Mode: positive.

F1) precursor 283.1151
86.0615 8
89.0563 5
89.0610 30 C4H9O2+
114.0093 6
133.0873 21 C6H13O3+
145.0510 6 C6H9O4+
155.8984 6
202.1105 9
239.1514 13
283.1149 999 C12H20NaO6+ precursor
What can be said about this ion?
C12H20NaO6+; most likely C12H20O6 as [M+Na]+. No structure assigned. Another ion of the same compound would help confirm this. Estimated probability 0.92. Retention time: 2.8 min.

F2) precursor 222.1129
91.0556 48 C7H7+
119.0494 116 C8H7O+
135.0457 43 C8H7O2+ loss of C4H9NO
149.0234 999 C8H5O3+ loss of C4H11N
150.0284 42
155.9768 187
156.9829 68
163.0410 44 C9H7O3+ loss of C3H9N
165.0567 50 C9H9O3+ loss of C3H7N
176.9829 46
177.0572 220 C10H9O3+ loss of C2H7N
177.9564 108
178.1229 96 C11H16NO+ loss of CO2
199.9997 43
200.9725 146
222.1124 280 C12H16NO3+ precursor
Identity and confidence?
Composition C12H16NO3+; not identified further. Estimated probability 1.00. Retention time: 4.8 min.

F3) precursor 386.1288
92.0506 21 C6H6N+
103.0768 22
106.0672 26 C7H8N+
108.0454 25 C6H6NO+
156.0140 99
202.1002 27
215.0945 30 C11H11N4O+
229.0884 43
229.1124 478
230.1155 275
231.1277 253
232.1293 30
232.9309 22
250.9424 21
265.0483 20
311.0859 22
320.1539 42
386.1279 999 C18H20N5O3S+ precursor
Best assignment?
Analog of Sulfapyrazole (Cc1cc(NS(=O)(=O)c2ccc(N)cc2)n(-c2ccccc2)n1); mass difference +57.0215, +C2H3NO. Ion C18H20N5O3S+, neutral C18H19N5O3S. The formula is firmer than the structure. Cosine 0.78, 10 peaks. Retention time: 4.9 min.

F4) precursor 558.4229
85.1018 183 C6H13+
89.0602 999 C4H9O2+
90.0641 43
117.0925 98 C6H13O2+
133.0860 588 C6H13O3+
177.1118 165 C8H17O4+
215.2037 119 C13H27O2+
259.2301 41 C15H31O3+
270.3152 248 C18H40N+
541.4060 77
What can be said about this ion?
Composition C27H60NO10+; not identified further. Estimated probability 1.00. Retention time: 5.7 min.

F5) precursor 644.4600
85.1020 397 C6H13+
89.0603 999 C4H9O2+
91.9293 47
94.8653 42
117.0923 96 C6H13O2+
133.0879 400 C6H13O3+
177.1146 186 C8H17O4+
185.1923 69 C12H25O+
205.1095 58 C9H17O5+
222.2022 44
229.2190 157 C14H29O2+
244.1487 47
273.2442 51 C16H33O3+
447.3504 46
519.8661 54
605.4029 51
607.3559 51
644.4623 122 C31H66NO12+ precursor
Annotation?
C31H66NO12+; most likely C31H62O12 as [M+NH4]+. No structure assigned. Class: Carboxylic acids and derivatives. Estimated probability 0.93. Retention time: 6.6 min.
Chance of each structure for C31H62O12 [M+NH4]+: CCCCCCCCCCOCCOCCOCCOCCOCCOCCOCCOCCOCCOCCC(=O)O (0.25); CCCCCCCCCCOCCOCCOCCOCCOCCOCCOCCOCCOCCOCCOC=O (in silico) (0.04); something else (0.71)

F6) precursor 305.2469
81.0714 146 C6H9+
89.0608 69
90.9780 169
95.0870 181 C7H11+
107.0861 82 C8H11+
109.1023 110 C8H13+
133.1031 134 C10H13+
145.1031 139 C11H13+
159.1193 152 C12H15+
173.1350 164 C13H17+
201.1639 686 C15H21+
202.1686 98
261.2215 69 C18H29O+ loss of C2H4O
269.2307 349
270.2305 82
287.2364 734 C20H31O+ loss of H2O
288.2404 227
305.2470 999 C20H33O2+ precursor
Which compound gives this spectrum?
Composition C20H33O2+; not identified further. Another ion of the same compound would help confirm this. Estimated probability 0.95. Retention time: 7.1 min.

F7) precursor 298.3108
102.1281 93 C6H16N+
186.2216 999 C12H28N+
187.2249 140
298.3110 440 C19H40NO+ precursor
Best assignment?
C19H40NO+; most likely C19H39NO as [M+H]+. No structure assigned. Estimated probability 0.93. Retention time: 8.8 min.

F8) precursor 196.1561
85.0775 524 C4H9N2+
97.0765 589 C5H9N2+ loss of C4H9N3
110.0716 999 C5H8N3+ loss of C4H10N2
111.0919 824 C6H11N2+ loss of C3H7N3
112.0873 991 C5H10N3+ loss of C4H8N2
113.1076 428 C6H13N2+ loss of C3H5N3
114.1029 638 C5H12N3+ loss of C4H6N2
114.1279 374 C7H16N+ loss of C2H2N4
137.0822 658 C6H9N4+ loss of C3H9N
137.1090 348 C8H13N2+ loss of CH5N3
138.1042 783 C7H12N3+ loss of C2H6N2
151.0998 596 C7H11N4+ loss of C2H7N
153.1155 394 C7H13N4+ loss of C2H5N
155.0928 376
155.1291 347 C7H15N4+ loss of C2H3N
179.0929 723
179.1317 499 C9H15N4+ loss of NH3
196.1566 486 C9H18N5+ precursor
Annotation?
Tentative composition C9H18N5+. Estimated probability 0.88. Retention time: 9.4 min.

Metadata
Organism or sample type: Homo sapiens
MS platform: Q Exactive
Study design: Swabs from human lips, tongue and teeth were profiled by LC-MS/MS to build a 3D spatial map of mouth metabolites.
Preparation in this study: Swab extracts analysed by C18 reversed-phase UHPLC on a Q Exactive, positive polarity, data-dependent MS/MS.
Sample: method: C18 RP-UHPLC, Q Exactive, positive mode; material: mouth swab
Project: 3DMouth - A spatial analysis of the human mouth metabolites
